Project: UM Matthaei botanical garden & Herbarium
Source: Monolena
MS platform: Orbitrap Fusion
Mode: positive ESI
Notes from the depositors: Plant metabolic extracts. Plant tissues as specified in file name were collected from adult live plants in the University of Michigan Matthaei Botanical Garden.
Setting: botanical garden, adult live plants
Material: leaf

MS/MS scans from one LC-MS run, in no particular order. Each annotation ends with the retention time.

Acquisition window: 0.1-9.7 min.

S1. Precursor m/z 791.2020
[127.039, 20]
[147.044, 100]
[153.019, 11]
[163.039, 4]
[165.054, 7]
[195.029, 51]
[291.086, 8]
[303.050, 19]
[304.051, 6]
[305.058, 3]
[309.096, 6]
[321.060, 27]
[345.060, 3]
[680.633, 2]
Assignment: Composition C36H39O20+; not identified further. Estimated probability 0.99. Elutes at 3.93 min.
Peak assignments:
127.039 = C6H7O3+
147.044 = C9H7O2+
153.019 = C7H5O4+
165.054 = C9H9O3+
195.029 = C9H7O5+
291.086 = C15H15O6+
303.050 = C15H11O7+
309.096 = C15H17O7+
321.060 = C15H13O8+

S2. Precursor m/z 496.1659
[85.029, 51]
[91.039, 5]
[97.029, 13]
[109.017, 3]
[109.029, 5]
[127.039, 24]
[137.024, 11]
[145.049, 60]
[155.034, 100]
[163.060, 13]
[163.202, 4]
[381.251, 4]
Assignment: Composition C19H30NO14+; not identified further. Estimated probability 1.00. Elutes at 2.60 min.
Peak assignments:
85.029 = C4H5O2+
91.039 = C3H7O3+
97.029 = C5H5O2+
109.029 = C6H5O2+
127.039 = C6H7O3+
137.024 = C7H5O3+
145.049 = C6H9O4+
155.034 = C7H7O4+
163.060 = C6H11O5+

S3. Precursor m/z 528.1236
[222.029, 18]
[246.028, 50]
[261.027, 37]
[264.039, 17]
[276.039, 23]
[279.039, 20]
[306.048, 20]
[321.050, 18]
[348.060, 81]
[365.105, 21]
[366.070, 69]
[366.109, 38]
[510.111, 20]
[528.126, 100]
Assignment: Formula C17H18FN9O10 ([M+H]+), rings plus double bonds: 13. No structure assigned. Elutes at 1.85 min.
Peak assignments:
321.050 = C10H6FN8O4+
348.060 = C11H7FN9O4+
510.111 = C17H17FN9O9+
528.126 = precursor

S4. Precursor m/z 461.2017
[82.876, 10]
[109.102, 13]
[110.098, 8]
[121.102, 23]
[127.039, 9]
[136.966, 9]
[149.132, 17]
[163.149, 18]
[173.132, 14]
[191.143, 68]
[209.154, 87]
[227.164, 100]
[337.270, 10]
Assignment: Tentative composition C21H33O11+. Estimated probability 0.54. Elutes at 3.86 min.
Peak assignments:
109.102 = C8H13+
121.102 = C9H13+
127.039 = C6H7O3+
149.132 = C11H17+
163.149 = C12H19+
173.132 = C13H17+
191.143 = C13H19O+
209.154 = C13H21O2+
227.164 = C13H23O3+

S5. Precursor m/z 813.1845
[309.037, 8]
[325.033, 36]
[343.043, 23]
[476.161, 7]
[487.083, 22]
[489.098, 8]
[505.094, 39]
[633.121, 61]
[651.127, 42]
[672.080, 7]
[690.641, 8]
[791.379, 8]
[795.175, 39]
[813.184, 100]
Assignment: C36H38NaO20+; most likely C36H38O20 as [M+Na]+. No structure assigned. Estimated probability 0.95. Elutes at 3.97 min.
Peak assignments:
309.037 = C15H10NaO6+
343.043 = C15H12NaO8+
476.161 = C29H25NaO5+•
487.083 = C21H20NaO12+
489.098 = C21H22NaO12+
505.094 = C21H22NaO13+
633.121 = C30H26NaO14+
795.175 = C36H36NaO19+
813.184 = precursor

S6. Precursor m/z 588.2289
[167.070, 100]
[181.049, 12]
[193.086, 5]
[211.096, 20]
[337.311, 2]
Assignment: C26H38NO14+; most likely C26H34O14 as [M+NH4]+. No structure assigned. Estimated probability 0.99. Elutes at 4.62 min.
Peak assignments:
167.070 = C9H11O3+
181.049 = C9H9O4+
193.086 = C11H13O3+
211.096 = C11H15O4+

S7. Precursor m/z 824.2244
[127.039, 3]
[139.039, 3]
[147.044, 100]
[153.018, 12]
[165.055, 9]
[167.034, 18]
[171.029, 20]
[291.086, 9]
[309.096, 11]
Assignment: C36H42NO21+; most likely C36H38O21 as [M+NH4]+. No structure assigned. Estimated probability 0.92. Elutes at 4.34 min.
Peak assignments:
147.044 = C9H7O2+
153.018 = C7H5O4+
165.055 = C9H9O3+
167.034 = C8H7O4+
171.029 = C7H7O5+
291.086 = C15H15O6+
309.096 = C15H17O7+

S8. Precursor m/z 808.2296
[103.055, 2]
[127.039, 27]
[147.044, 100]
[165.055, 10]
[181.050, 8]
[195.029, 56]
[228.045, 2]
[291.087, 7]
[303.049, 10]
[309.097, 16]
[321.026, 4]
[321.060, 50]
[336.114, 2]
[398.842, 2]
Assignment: C36H42NO20+; most likely C36H38O20 as [M+NH4]+. No structure assigned. Estimated probability 0.91. Elutes at 4.26 min.
Peak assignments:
127.039 = C6H7O3+
147.044 = C9H7O2+
165.055 = C9H9O3+
181.050 = C9H9O4+
195.029 = C9H7O5+
291.087 = C15H15O6+
303.049 = C15H11O7+
309.097 = C15H17O7+
321.060 = C15H13O8+
